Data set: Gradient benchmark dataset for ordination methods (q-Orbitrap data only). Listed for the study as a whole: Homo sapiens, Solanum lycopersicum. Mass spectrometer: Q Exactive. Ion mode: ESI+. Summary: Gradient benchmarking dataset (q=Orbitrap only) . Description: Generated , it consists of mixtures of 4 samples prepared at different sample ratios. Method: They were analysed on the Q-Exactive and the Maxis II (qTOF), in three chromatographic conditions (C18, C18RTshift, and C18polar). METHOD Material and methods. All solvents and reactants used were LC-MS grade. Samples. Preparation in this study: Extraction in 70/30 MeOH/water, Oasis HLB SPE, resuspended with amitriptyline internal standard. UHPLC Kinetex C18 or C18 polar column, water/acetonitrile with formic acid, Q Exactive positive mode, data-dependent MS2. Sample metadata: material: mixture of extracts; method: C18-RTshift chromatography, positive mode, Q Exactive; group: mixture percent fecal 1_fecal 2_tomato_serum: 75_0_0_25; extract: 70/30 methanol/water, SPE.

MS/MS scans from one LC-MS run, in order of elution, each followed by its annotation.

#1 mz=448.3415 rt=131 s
> 73.029|11 "C3H5O2+"
> 80.054|4
> 87.044|3
> 89.060|16
> 100.076|7 "C5H10NO+"
> 102.067|3
> 124.080|2
> 128.070|11 "C6H10NO2+"
> 133.086|7
> 140.107|1
> 156.102|1
> 161.132|6 "C12H17+"
> 177.112|2
> 255.210|3
> 273.221|4
> 412.321|2
> 430.331|100 "C27H44NO3+"
> 448.342|3 "C27H46NO4+ precursor"
Call: Composition C27H46NO4+; not identified further. Likely class: Steroids and steroid derivatives. Confidence 0.91.

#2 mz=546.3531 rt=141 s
> 73.029|17
> 80.054|9
> 87.044|12
> 89.060|56
> 95.060|5 "C5H7N2+"
> 102.068|8
> 110.071|100 "C5H8N3+"
> 124.081|6
> 133.086|30
> 156.077|97 "C6H10N3O2+"
> 177.112|14
> 221.138|5
> 319.242|5 "C24H31+"
> 337.252|6 "C24H33O+"
> 492.321|14 "C30H42N3O3+"
> 510.332|15 "C30H44N3O4+"
> 528.343|17 "C30H46N3O5+"
> 546.353|100 "C30H48N3O6+ precursor"
Call: C30H47N3O6, [M+H]+: His-CA or an isomer (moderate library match). C(CC(C)C1CCC2C3C(O)CC4CC(O)CCC4(C)C3CC(O)C12C)C(=O)NC(Cc1c[nH]cn1)C(=O)O

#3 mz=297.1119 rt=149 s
> 95.049|10 "C6H7O+"
> 105.070|10 "C8H9+"
> 107.049|100 "C7H7O+"
> 123.044|18 "C7H7O2+"
> 131.049|49 "C9H7O+"
> 133.064|31 "C9H9O+"
> 135.044|13 "C8H7O2+"
> 147.044|13 "C9H7O2+"
> 157.065|10 "C11H9O+"
> 173.060|12 "C11H9O2+"
> 215.086|15 "C17H11+"
> 232.928|10
> 233.096|19 "C17H13O+"
> 249.091|12 "C17H13O2+"
> 261.091|51 "C18H13O2+"
> 267.101|70 "C17H15O3+"
> 279.101|72 "C18H15O3+"
> 297.113|18 "C18H17O4+ precursor"
Call: Composition C18H17O4+; not identified further. Confidence 1.00.

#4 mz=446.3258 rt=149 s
> 81.034|3
> 82.065|1
> 95.085|2
> 100.076|6 "C5H10NO+"
> 110.060|2
> 126.092|1
> 128.070|20 "C6H10NO2+"
> 135.117|1
> 147.116|2
> 156.102|8 "C8H14NO2+"
> 161.132|12 "C12H17+"
> 213.162|1
> 255.211|4 "C19H27+"
> 271.205|5 "C19H27O+"
> 273.221|6 "C19H29O+"
> 410.303|1
> 428.316|100 "C27H42NO3+"
> 446.328|5 "C27H44NO4+ precursor"
Call: Composition C27H44NO4+; not identified further. Confidence 1.00.

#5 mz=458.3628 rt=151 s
> 84.081|16 "C5H10N+"
> 89.060|4
> 101.060|2 "C5H9O2+"
> 107.086|3 "C8H11+"
> 112.076|41 "C6H10NO+"
> 119.085|3 "C9H11+"
> 121.065|3 "C8H9O+"
> 121.101|2
> 124.112|5 "C8H14N+"
> 146.117|4 "C7H16NO2+"
> 147.116|4 "C11H15+"
> 161.132|5 "C12H17+"
> 179.788|2
> 204.063|4
> 275.800|2
> 328.053|3
> 441.264|3
> 458.362|100 "C29H48NO3+ precursor"
Call: Composition C29H48NO3+; not identified further. Confidence 0.99.
Possible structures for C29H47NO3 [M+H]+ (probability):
- CC1=C(CC2CCCC3CC(=O)CCC32C)C(C)CCC2(C1)OC1CC(C)CN(O)C1C2C 0.17
- CCOC12CC(C)CNC1C(C)C1C(CC3C4CCC5CC(=O)CCC5(C)C4CCC31C)O2 (in silico) 0.07
- CC(=O)N1CC(C)CCC12OC1CC3C4CCC5CC(O)CCC5(C)C4CCC3(C)C1C2C 0.03
- something else 0.73

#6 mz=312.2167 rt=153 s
> 81.070|4
> 84.081|3
> 84.960|2
> 85.028|100 "C4H5O2+"
> 107.049|5 "C7H7O+"
> 107.085|2
> 109.101|9 "C8H13+"
> 121.065|3
> 123.117|3
> 144.101|3
> 145.028|10 "C9H5O2+"
> 151.111|3
> 152.070|3
> 177.054|16
> 192.912|3
> 206.081|5
> 266.912|3
> 312.217|42 "C17H30NO4+ precursor"
Call: Composition C17H30NO4+; not identified further. Likely class: Fatty Acyls. Confidence 1.00.

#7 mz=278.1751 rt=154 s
> 84.081|2 "C5H10N+"
> 86.096|100 "C5H12N+"
> 112.076|15 "C6H10NO+"
> 123.044|3 "C7H7O2+"
> 131.049|4 "C9H7O+"
> 133.064|1 "C9H9O+"
> 147.080|2 "C10H11O+"
> 149.060|9 "C9H9O2+"
> 168.138|10 "C10H18NO+"
> 193.086|4 "C11H13O3+"
> 260.165|2
> 278.175|68 "C16H24NO3+ precursor"
Call: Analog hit: Tetrahydropiperine | O=C(CCCCc1ccc2c(c1)OCO2)N1CCCCC1 | [M+H]+ | delta -12.0000 | -C. Likely C16H23NO3, observed as [M+H]+. The scaffold is a hypothesis.

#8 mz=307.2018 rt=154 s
> 81.070|2
> 83.086|7 "C6H11+"
> 91.054|2
> 105.070|2
> 119.085|2
> 122.096|60 "C8H12N+"
> 126.091|10 "C7H12NO+"
> 164.107|13 "C10H14NO+"
> 165.091|2
> 171.148|2
> 182.117|100 "C10H16NO2+"
> 205.119|8
> 229.119|3
> 247.130|4
> 247.180|22 "C15H23N2O+"
> 271.206|2
> 289.190|3
> 307.204|12 "C17H27N2O3+ precursor"
Call: Tentative composition C17H27N2O3+. Confidence 0.51.

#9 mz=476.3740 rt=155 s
> 81.034|4 "C5H5O+"
> 81.070|5 "C6H9+"
> 86.096|5 "C5H12N+"
> 112.075|10 "C6H10NO+"
> 140.106|6 "C8H14NO+"
> 162.127|23 "C11H16N+"
> 169.064|8 "C12H9O+"
> 214.905|4
> 215.071|4
> 300.159|5
> 392.095|5
> 440.352|5 "C29H46NO2+"
> 458.362|28 "C29H48NO3+"
> 476.375|100 "C29H50NO4+ precursor"
Call: Composition C29H50NO4+; not identified further. Likely class: Steroids and steroid derivatives. Confidence 0.95.

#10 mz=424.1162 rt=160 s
> 70.065|4
> 81.070|4 "C6H9+"
> 91.054|3
> 93.070|5 "C7H9+"
> 105.070|3
> 107.085|6
> 133.100|3
> 145.101|5
> 210.089|4
> 238.086|4 "C15H12NO2+"
> 245.060|7
> 246.068|17 "C12H9FN3O2+"
> 299.176|3
> 300.182|15
> 305.081|100
> 305.117|6
> 318.087|5
> 406.106|7 "C19H13FN7O3+"
Call: Formula only (level 4): ion C19H15FN7O4+; adduct uncertain.

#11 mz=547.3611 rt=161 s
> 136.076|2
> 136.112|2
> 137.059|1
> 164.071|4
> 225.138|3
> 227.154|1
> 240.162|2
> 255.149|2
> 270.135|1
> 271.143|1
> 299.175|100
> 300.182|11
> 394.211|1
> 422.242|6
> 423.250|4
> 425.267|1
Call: Not annotated.

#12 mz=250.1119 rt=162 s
> 134.046|10 "C5H4N5+"
> 152.057|2
> 165.023|6 "C6H5N4S+"
> 182.049|100 "C6H8N5S+"
> 194.049|17 "C7H8N5S+"
> 250.112|52 "C11H16N5S+ precursor"
Call: Composition C11H16N5S+; not identified further. Likely class: Imidazopyrimidines. Confidence 0.99.

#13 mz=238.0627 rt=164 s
> 74.060|3
> 102.046|3
> 115.054|3
> 137.015|22 "C8H6Cl+"
> 140.026|2
> 142.065|27 "C10H8N+"
> 143.073|16 "C10H9N+•"
> 155.026|3
> 160.076|5 "C10H10NO+"
> 163.032|4
> 165.010|38 "C9H6ClO+"
> 170.060|66 "C11H8NO+"
> 171.044|1
> 171.067|1
> 178.042|26 "C10H9ClN+"
> 202.086|9 "C12H12NO2+"
> 206.037|100 "C11H9ClNO+"
> 238.063|47 "C12H13ClNO2+ precursor"
Call: Ion C12H13ClNO2+, likely [M+H]+ of C12H12ClNO2; structure open. Confidence 0.97.

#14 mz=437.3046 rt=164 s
> 95.085|32 "C7H11+"
> 105.070|37 "C8H9+"
> 107.085|59 "C8H11+"
> 119.085|53 "C9H11+"
> 121.065|28 "C8H9O+"
> 121.101|26
> 131.085|67 "C10H11+"
> 144.044|57
> 145.047|35
> 145.101|54 "C11H13+"
> 159.117|32 "C12H15+"
> 163.148|55 "C12H19+"
> 173.132|100 "C13H17+"
> 187.148|87 "C14H19+"
> 191.143|80 "C13H19O+"
> 201.163|83 "C15H21+"
> 235.132|91 "C14H19O3+"
> 437.304|68 "C29H41O3+ precursor"
Call: Composition C29H41O3+; not identified further. Confidence 1.00.

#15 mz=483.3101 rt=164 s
> 70.065|10
> 95.086|10 "C7H11+"
> 105.070|12 "C8H9+"
> 107.085|19 "C8H11+"
> 119.085|16 "C9H11+"
> 121.065|12 "C8H9O+"
> 131.085|28 "C10H11+"
> 145.101|18 "C11H13+"
> 163.148|29 "C12H19+"
> 173.132|46 "C13H17+"
> 175.148|10 "C13H19+"
> 187.148|26 "C14H19+"
> 191.143|42 "C13H19O+"
> 201.164|26 "C15H21+"
> 235.133|100 "C14H19O3+"
> 391.300|11 "C28H39O+"
> 437.304|47 "C29H41O3+"
> 483.307|11 "C30H43O5+ precursor"
Call: Precursor ion composition C30H43O5+; no structure assigned.

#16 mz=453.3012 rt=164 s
> 81.070|39 "C6H9+"
> 95.085|70 "C7H11+"
> 105.070|35 "C8H9+"
> 107.085|39 "C8H11+"
> 119.085|62 "C9H11+"
> 121.101|41
> 131.085|27 "C10H11+"
> 133.101|41
> 145.101|73 "C11H13+"
> 159.117|61 "C12H15+"
> 161.059|33 "C10H9O2+"
> 161.132|37 "C12H17+"
> 168.102|28
> 173.132|62 "C13H17+"
> 175.119|30
> 187.148|100 "C14H19+"
> 201.163|68 "C15H21+"
> 328.155|54
Call: Composition C29H41O4+; not identified further. Confidence 1.00.

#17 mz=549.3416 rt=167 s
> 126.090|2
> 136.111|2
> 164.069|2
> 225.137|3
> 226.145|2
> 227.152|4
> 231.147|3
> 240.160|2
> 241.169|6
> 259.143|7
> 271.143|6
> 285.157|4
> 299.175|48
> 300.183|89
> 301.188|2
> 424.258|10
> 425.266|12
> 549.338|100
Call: No confident match or formula.

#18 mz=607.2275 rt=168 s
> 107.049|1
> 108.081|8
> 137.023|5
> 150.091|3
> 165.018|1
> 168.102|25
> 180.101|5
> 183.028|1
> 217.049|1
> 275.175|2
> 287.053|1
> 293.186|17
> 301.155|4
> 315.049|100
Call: No confident match or formula.

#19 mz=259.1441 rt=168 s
> 94.065|5 "C6H8N+"
> 95.049|4 "C6H7O+"
> 122.060|13 "C7H8NO+"
> 124.076|2
> 138.091|4 "C8H12NO+"
> 174.115|4
> 188.130|3
> 189.102|6 "C11H13N2O+"
> 203.118|3 "C12H15N2O+"
> 203.154|7 "C13H19N2+"
> 214.122|6 "C14H16NO+"
> 216.124|4
> 216.139|4
> 229.097|2
> 230.104|2
> 231.149|74 "C14H19N2O+"
> 242.117|2
> 259.144|100 "C15H19N2O2+ precursor"
Call: Composition C15H19N2O2+; not identified further. Confidence 1.00.

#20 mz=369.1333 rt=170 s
> 81.070|1
> 89.039|2 "C7H5+"
> 91.054|1
> 93.070|1
> 100.112|2
> 107.085|1
> 117.033|12 "C8H5O+"
> 135.044|1
> 145.028|57 "C9H5O2+"
> 149.060|5 "C9H9O2+"
> 161.059|5 "C10H9O2+"
> 163.039|1
> 175.076|1
> 177.054|100 "C10H9O3+ feruloyl acylium"
> 229.075|1
> 245.082|2
> 269.106|2
> 285.112|2
Call: C21H20O6, seen as [M+H]+. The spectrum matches curcumin, COc1cc(C=CC(=O)CC(=O)C=Cc2ccc(O)c(OC)c2)ccc1O (MSI level 2). Belongs to Phenylpropanoids and polyketides / Diarylheptanoids.

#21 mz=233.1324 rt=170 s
> 79.054|3 "C6H7+"
> 81.034|3
> 91.054|45 "C7H7+"
> 93.070|2 "C7H9+"
> 95.049|4
> 95.085|3 "C7H11+"
> 105.070|26 "C8H9+"
> 117.070|17 "C9H9+"
> 129.070|3 "C10H9+"
> 155.085|9 "C12H11+"
> 178.077|5 "C14H10+•"
> 191.085|18 "C15H11+"
> 192.093|3
> 203.085|5 "C16H11+"
> 204.093|9 "C16H12+•"
> 205.101|12 "C16H13+"
> 218.109|23 "C17H14+•"
> 233.132|100 "C18H17+ precursor"
Call: Composition C18H17+; not identified further. Confidence 1.00.

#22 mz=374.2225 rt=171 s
> 81.070|3
> 124.075|1
> 135.045|1
> 206.083|3
> 220.099|10 "C15H12N2+•"
> 221.107|19 "C15H13N2+"
> 235.123|31 "C16H15N2+"
> 249.138|38 "C17H17N2+"
> 250.146|100 "C17H18N2+•"
> 251.128|1
> 251.154|20 "C17H19N2+"
> 374.223|36 "C24H28N3O+ precursor"
Call: Ion C24H28N3O+; neutral C24H27N3O, RDBE 13; structure open.

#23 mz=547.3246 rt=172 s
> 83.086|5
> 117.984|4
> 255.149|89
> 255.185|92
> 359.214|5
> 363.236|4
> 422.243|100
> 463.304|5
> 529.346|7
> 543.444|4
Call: Unassigned.

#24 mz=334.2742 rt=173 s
> 80.960|2
> 81.070|3 "C6H9+"
> 84.906|2
> 91.054|61 "C7H7+"
> 119.086|9 "C9H11+"
> 227.775|2
> 242.211|26 "C14H28NO2+"
> 334.273|100 "C21H36NO2+ precursor"
Call: Ion C21H36NO2+, likely [M]+ of C21H36NO2; structure open. Confidence 0.93.
Possible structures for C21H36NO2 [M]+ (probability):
- C[N+](C)(CCCCCCCCCCCC(=O)O)Cc1ccccc1 (in silico) 0.23
- something else 0.77

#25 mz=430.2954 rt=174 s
> 76.039|34 "C2H6NO2+"
> 95.085|13 "C7H11+"
> 105.070|13 "C8H9+"
> 107.085|15 "C8H11+"
> 119.085|16 "C9H11+"
> 145.101|12 "C11H13+"
> 157.101|16 "C12H13+"
> 158.081|20 "C7H12NO3+"
> 159.117|15 "C12H15+"
> 199.148|22 "C15H19+"
> 209.132|40 "C16H17+"
> 211.148|14 "C16H19+"
> 213.164|20 "C16H21+"
> 227.143|22 "C16H19O+"
> 319.242|39 "C24H31+"
> 337.252|71 "C24H33O+"
> 412.282|100
> 430.289|13
Call: glycocholic acid, C26H43NO6, [M+H-2H2O]+, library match (level 2). SMILES C1CC2C3C(O)CC4CC(O)CCC4(C)C3CC(O)C2(C)C1C(C)CCC(=O)NCC(=O)O. Class: Steroids and steroid derivatives.

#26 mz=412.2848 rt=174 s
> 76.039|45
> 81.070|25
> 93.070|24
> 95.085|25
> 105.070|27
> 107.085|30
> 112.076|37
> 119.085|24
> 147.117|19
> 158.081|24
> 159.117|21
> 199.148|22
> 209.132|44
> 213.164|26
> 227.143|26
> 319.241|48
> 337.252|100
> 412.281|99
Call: Unknown.

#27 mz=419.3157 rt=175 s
> 81.070|26 "C6H9+"
> 93.070|30 "C7H9+"
> 95.085|54 "C7H11+"
> 107.085|25 "C8H11+"
> 119.086|25 "C9H11+"
> 121.101|25
> 143.085|28 "C11H11+"
> 145.101|54 "C11H13+"
> 147.117|24 "C11H15+"
> 157.101|24 "C12H13+"
> 159.117|32 "C12H15+"
> 239.180|30
> 251.179|44
> 347.273|44 "C26H35+"
> 365.284|94 "C26H37O+"
> 383.294|100 "C26H39O2+"
> 401.304|45 "C26H41O3+"
> 419.316|29 "C26H43O4+ precursor"
Call: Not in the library, but it fragments like 3a,7k-chenodeoxy-cholic-acid (CC(CCC(=O)O)C1CCC2C3C(=O)CC4CC(O)CCC4(C)C3CCC12C) offset by +28.0313 = +C2H4. So [M+H]+ of C26H42O4. The scaffold is a hypothesis.

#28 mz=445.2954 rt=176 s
> 81.070|13 "C6H9+"
> 95.085|17 "C7H11+"
> 105.070|13 "C8H9+"
> 107.085|18 "C8H11+"
> 109.065|25 "C7H9O+"
> 119.085|50 "C9H11+"
> 121.065|22 "C8H9O+"
> 125.096|18 "C8H13O+"
> 145.101|16 "C11H13+"
> 165.127|16 "C11H17O+"
> 173.096|15 "C12H13O+"
> 181.122|13 "C11H17O2+"
> 227.143|15 "C16H19O+"
> 331.227|23 "C21H31O3+"
> 391.264|14 "C27H35O2+"
> 409.273|55 "C27H37O3+"
> 427.284|100 "C27H39O4+"
> 445.294|64 "C27H41O5+ precursor"
Call: Composition C27H41O5+; not identified further. Confidence 1.00.

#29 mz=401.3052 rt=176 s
> 81.070|27 "C6H9+"
> 93.070|38 "C7H9+"
> 95.085|69 "C7H11+"
> 105.070|90 "C8H9+"
> 107.085|34 "C8H11+"
> 119.049|33
> 133.101|34
> 145.101|38 "C11H13+"
> 157.101|27 "C12H13+"
> 159.117|34 "C12H15+"
> 169.101|25
> 197.132|24 "C15H17+"
> 239.179|35 "C18H23+"
> 251.179|35
> 347.273|44 "C26H35+"
> 365.284|86 "C26H37O+"
> 383.295|100 "C26H39O2+"
> 401.306|97 "C26H41O3+ precursor"
Call: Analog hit: Alfaxalone | CC(=O)C1CCC2C3CCC4CC(O)CCC4(C)C3C(=O)CC12C | [M+H]+ | delta +68.0626 | +C5H8. Ion C26H41O3+, neutral C26H40O3. Treat the relationship as a lead only. May be an in-source fragment of 27.
